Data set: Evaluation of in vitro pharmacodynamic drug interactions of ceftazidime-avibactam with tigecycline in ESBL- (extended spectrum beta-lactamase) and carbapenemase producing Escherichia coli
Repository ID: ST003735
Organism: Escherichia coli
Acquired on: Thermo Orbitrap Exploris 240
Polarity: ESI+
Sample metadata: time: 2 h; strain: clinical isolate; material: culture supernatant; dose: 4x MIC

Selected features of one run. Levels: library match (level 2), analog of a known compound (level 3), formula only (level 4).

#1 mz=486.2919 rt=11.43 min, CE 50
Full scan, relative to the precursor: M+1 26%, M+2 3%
≤ 10 %: 84.044 [C4H6NO+], 110.071 [C5H8N3+], 130.086 [C6H12NO2+], 215.140, 226.155 [C11H20N3O2+], 229.154 [C11H21N2O3+], 355.200
10–30 %: 129.102 [C6H13N2O+], 147.113 [C6H15N2O2+], 244.165 [C11H22N3O3+]
> 30 %: 70.065 [C4H8N+], 84.081 [C5H10N+], 86.096 [C5H12N+]
-> Likely formula C22H39N5O7 ([M+H]+, ion C22H40N5O7+). Estimated probability 1.00.

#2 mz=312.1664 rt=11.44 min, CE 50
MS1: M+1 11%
≤ 10 %: 83.993, 95.060 [C5H7N2+], 103.106
10–30 %: 129.102 [C6H13N2O+]
> 30 %: 72.081 [C4H10N+], 110.071 [C5H8N3+], 156.077 [C6H10N3O2+]
-> Likely formula C13H21N5O4 ([M+H]+, ion C13H22N5O4+). Estimated probability 1.00.
Ranked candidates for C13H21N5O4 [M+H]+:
CC(C)C(NC(=O)CN)C(=O)NC(Cc1cnc[nH]1)C(=O)O: 0.46
something else: 0.54

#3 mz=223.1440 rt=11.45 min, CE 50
≤ 10 %: 63.044 [C2H7O2+], 69.070 [C5H9+], 138.055 [C7H8NO2+ (C5H11N lost)]
> 30 %: 86.096 [C5H12N+]
-> Ion formula C12H19N2O2+; adduct and structure open. Estimated probability 0.98.

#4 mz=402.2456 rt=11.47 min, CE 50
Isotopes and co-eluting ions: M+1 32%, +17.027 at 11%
≤ 10 %: 345.227
10–30 %: 72.081 [C4H10N+], 75.055 [C2H7N2O+], 84.081 [C5H10N+], 95.060 [C5H7N2+], 112.087 [C5H10N3+], 115.087 [C5H11N2O+], 129.103 [C6H13N2O+], 143.118 [C7H15N2O+], 197.107 [C13H13N2+], 215.114 [C8H15N4O3+]
> 30 %: 70.065 [C4H8N+], 86.096 [C5H12N+], 402.244 [C16H32N7O5+ precursor]
-> Likely formula C16H31N7O5 ([M+H]+, ion C16H32N7O5+). Estimated probability 0.96.

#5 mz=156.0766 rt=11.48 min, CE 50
≤ 10 %: 82.052, 93.045 [C5H5N2+ (CH5NO2 lost)], 95.060 [C5H7N2+ (CH3NO2 lost)], 156.077 [C6H10N3O2+ precursor]
10–30 %: 83.060 [C4H7N2+ (piece *Cc1cnc[nH]1)]
> 30 %: 110.071 [C5H8N3+ histidine immonium]
-> histidine, C6H9N3O2, [M+H]+, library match (level 2). SMILES NC(Cc1cnc[nH]1)C(=O)O Possibly an in-source product of 2.

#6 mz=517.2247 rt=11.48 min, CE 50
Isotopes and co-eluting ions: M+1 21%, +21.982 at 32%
≤ 10 %: 67.007, 130.052, 226.865, 231.264
10–30 %: 68.049 [C4H6N+], 84.044 [C4H6NO+], 101.071 [C4H9N2O+], 148.061, 242.114 [C10H16N3O4+], 389.168 [C17H27NO9+•]
> 30 %: 70.065 [C4H8N+], 86.060 [C4H8NO+], 143.081 [C6H11N2O2+], 171.076 [C7H11N2O3+]
-> Likely formula C20H32N6O10 ([M+H]+, ion C20H33N6O10+). Estimated probability 0.96.

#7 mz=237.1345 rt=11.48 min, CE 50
≤ 10 %: 83.060 [C4H7N2+], 93.045 [C5H5N2+], 95.060 [C5H7N2+], 120.081, 209.141, 220.108 [C11H14N3O2+ (NH3 lost)]
10–30 %: 72.081 [C4H10N+], 82.053, 164.118 [C9H14N3+ (C2H3NO2 lost)], 166.061 [C7H8N3O2+ (C4H9N lost)]
> 30 %: 110.071 [C5H8N3+], 237.134 [C11H17N4O2+ precursor]
-> Ion formula C11H17N4O2+; adduct and structure open. Estimated probability 1.00.

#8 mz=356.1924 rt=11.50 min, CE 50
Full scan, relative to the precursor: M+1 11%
≤ 10 %: 56.049 [C3H6N+], 95.060 [C5H7N2+], 101.071 [C4H9N2O+], 124.048, 128.108 [C7H14NO+], 275.153
10–30 %: 72.081 [C4H10N+], 74.060 [C3H8NO+], 173.128 [C8H17N2O2+]
> 30 %: 110.071 [C5H8N3+], 156.077 [C6H10N3O2+]
-> Likely formula C15H25N5O5 ([M+H]+, ion C15H26N5O5+). Estimated probability 1.00.
Ranked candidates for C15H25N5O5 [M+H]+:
CC(C)C(NC(=O)C(N)C(C)O)C(=O)NC(Cc1cnc[nH]1)C(=O)O: 0.47
something else: 0.53

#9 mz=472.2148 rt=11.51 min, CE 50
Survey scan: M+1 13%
≤ 10 %: 95.060 [C5H7N2+], 181.098 [C9H13N2O2+], 211.156 [C10H19N4O+], 251.113, 268.140, 343.175
10–30 %: 84.044 [C4H6NO+], 84.081 [C5H10N+], 112.087 [C5H10N3+], 115.087 [C5H11N2O+], 130.050 [C5H8NO3+], 209.093 [C10H13N2O3+], 472.215 [C18H30N7O8+ precursor]
> 30 %: 70.065 [C4H8N+]
-> Likely formula C18H29N7O8 ([M+H]+, ion C18H30N7O8+). Estimated probability 0.99.
Ranked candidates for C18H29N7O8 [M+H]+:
N=C(N)NCCCC(NC(=O)C1CCC(=O)N1)C(=O)NCC(=O)NC(CCC(=O)O)C(=O)O (in silico): 0.15
something else: 0.85

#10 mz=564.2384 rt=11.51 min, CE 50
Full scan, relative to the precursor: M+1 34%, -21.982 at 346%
10–30 %: 70.065 [C4H8N+], 80.029, 80.104, 130.990, 190.954, 293.122, 331.006 [C13H8NaO9+], 339.129 [C14H19N4O6+], 467.496, 547.206
> 30 %: 436.181, 519.215 [C21H32N6NaO8+ (CH3NO lost)], 564.238 [C22H35N7NaO9+ precursor]
-> Likely formula C22H35N7O9 ([M+Na]+, ion C22H35N7NaO9+). Estimated probability 0.91.

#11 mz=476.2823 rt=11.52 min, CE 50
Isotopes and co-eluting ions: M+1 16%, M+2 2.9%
10–30 %: 60.044 [C2H6NO+], 60.056, 74.060 [C3H8NO+], 115.087 [C5H11N2O+], 116.071 [C5H10NO2+], 128.107 [C7H14NO+], 144.077 [C5H10N3O2+], 158.092 [C6H12N3O2+], 259.141
> 30 %: 70.065 [C4H8N+], 86.096 [C5H12N+], 173.128 [C8H17N2O2+], 175.119 [C6H15N4O2+], 476.282 [C19H38N7O7+ precursor]
-> Likely formula C19H37N7O7 ([M+H]+, ion C19H38N7O7+). Estimated probability 0.98.
Ranked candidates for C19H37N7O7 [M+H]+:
CCC(C)C(NC(=O)C(N)CO)C(=O)NC(C(=O)NC(CCCNC(=N)N)C(=O)O)C(C)O (in silico): 0.19
something else: 0.81

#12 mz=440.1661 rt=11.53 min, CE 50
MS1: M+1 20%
≤ 10 %: 86.060 [C4H8NO+], 102.055 [C4H8NO2+], 130.050 [C5H8NO3+], 148.060 [C5H10NO4+], 202.087 [C12H12NO2+], 241.083 [C10H13N2O5+], 259.094
10–30 %: 91.054 [C7H7+], 119.049 [C8H7O+], 127.086 [C6H11N2O+], 265.119 [C13H17N2O4+]
> 30 %: 70.065 [C4H8N+], 84.044 [C4H6NO+], 136.076 [C8H10NO+]
-> Likely formula C19H25N3O9 ([M+H]+, ion C19H26N3O9+). Estimated probability 1.00.
Ranked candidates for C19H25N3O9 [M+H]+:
Tyr-Glu-Glu, NC(Cc1ccc(O)cc1)C(=O)NC(CCC(=O)O)C(=O)NC(CCC(=O)O)C(=O)O: 0.49
Glu-Tyr-Glu, NC(CCC(=O)O)C(=O)NC(Cc1ccc(O)cc1)C(=O)NC(CCC(=O)O)C(=O)O: 0.18
something else: 0.33
